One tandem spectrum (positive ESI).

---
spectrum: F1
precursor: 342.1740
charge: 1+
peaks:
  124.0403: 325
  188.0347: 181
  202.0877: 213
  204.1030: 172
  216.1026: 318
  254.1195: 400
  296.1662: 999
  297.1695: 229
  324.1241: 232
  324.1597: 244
Fragment formulas: 296.1662 C19H22NO2+, 254.1195 C16H16NO2+, 124.0403 C6H6NO2+. The ion is C20H24NO4+. Confidence 0.97. RT 5.3 min.

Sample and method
Organism listed for the study: Fungi
Mass spectrometer: Xevo G2-S QTof
Medium: solid medium
Extract: ethyl acetate (100%)
Method: Xevo G2-S QTof, ESI positive, reverse phase C18
Material: fungal culture
Dataset: Fungi from Brazilian amazon - MMSRG
Repository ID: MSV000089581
